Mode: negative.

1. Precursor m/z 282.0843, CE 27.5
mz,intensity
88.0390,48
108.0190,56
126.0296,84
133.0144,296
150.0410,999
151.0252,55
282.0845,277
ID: [M-H]- of Guanosine (C10H13N5O5); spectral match. N=c1nc(O)c2ncn(C3OC(CO)C(O)C3O)c2[nH]1. Belongs to Nucleosides, nucleotides, and analogues / Purine nucleosides.
Annotated peaks: 133.0144: C4H5O5- | 150.0410: C4H8NO5- | 282.0845: C10H12N5O5- precursor

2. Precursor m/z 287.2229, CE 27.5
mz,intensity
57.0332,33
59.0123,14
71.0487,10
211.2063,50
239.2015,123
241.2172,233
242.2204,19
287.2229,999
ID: Ion formula C16H31O4-; adduct and structure open.
Annotated peaks: 239.2015: C15H27O2- | 241.2172: C15H29O2- | 287.2229: C16H31O4- precursor

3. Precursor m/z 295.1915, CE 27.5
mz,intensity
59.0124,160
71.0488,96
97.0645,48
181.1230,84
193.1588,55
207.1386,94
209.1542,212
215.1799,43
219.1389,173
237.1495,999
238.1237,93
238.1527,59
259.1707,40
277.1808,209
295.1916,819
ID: C17H27O4-; most likely C17H28O4 as [M-H]-. No structure assigned. Class: Fatty Acyls.
Ranked candidates for C17H28O4 [M-H]-: CCC(O)C=CC1CCC(O)C1CC=CCCCC(=O)O: 17% | something else: 83%
Annotated peaks: 181.1230: C11H17O2- | 219.1389: C14H19O2- | 237.1495: C14H21O3- | 259.1707: C17H23O2- | 277.1808: C17H25O3- | 295.1916: C17H27O4- precursor

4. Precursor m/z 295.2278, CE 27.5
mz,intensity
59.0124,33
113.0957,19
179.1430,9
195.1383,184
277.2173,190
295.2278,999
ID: FA 18:2;O, C18H32O3, [M-H]- (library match). The places of the oxygens and of any double bond are not determined. Class: fatty acid.
Annotated peaks: 277.2173: C18H29O2- | 295.2278: C18H31O3- precursor

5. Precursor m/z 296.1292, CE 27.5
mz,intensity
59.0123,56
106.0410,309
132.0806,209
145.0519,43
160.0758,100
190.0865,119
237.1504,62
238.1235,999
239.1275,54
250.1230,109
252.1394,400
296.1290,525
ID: Ion formula C18H18NO3-; adduct and structure open.
Annotated peaks: 238.1235: C16H16NO- | 252.1394: C17H18NO- | 296.1290: C18H18NO3- precursor

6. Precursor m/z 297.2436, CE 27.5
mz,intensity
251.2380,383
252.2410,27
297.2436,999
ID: Ion formula C18H33O3-; adduct and structure open. Class: Fatty Acyls.
Annotated peaks: 251.2380: C17H31O- | 297.2436: C18H33O3- precursor

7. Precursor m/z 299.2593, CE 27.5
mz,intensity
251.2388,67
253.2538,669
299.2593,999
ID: Ion formula C18H35O3-; adduct and structure open. Class: Fatty Acyls.
Annotated peaks: 251.2388: C17H31O- | 253.2538: C17H33O- | 299.2593: C18H35O3- precursor

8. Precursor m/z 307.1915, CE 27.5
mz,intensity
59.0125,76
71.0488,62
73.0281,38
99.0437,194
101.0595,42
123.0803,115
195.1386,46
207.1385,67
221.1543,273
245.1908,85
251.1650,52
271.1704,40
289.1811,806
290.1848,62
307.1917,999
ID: Ion formula C18H27O4-; adduct and structure open.
Annotated peaks: 195.1386: C12H19O2- | 245.1908: C17H25O- | 251.1650: C15H23O3- | 271.1704: C18H23O2- | 289.1811: C18H25O3- | 307.1917: C18H27O4- precursor

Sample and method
Source given for the study: Marchantia polymorpha
Instrument: Q Exactive
Data set: Reference metabolome of Marchantia polymorpha, several tissues, redundant spectra removed
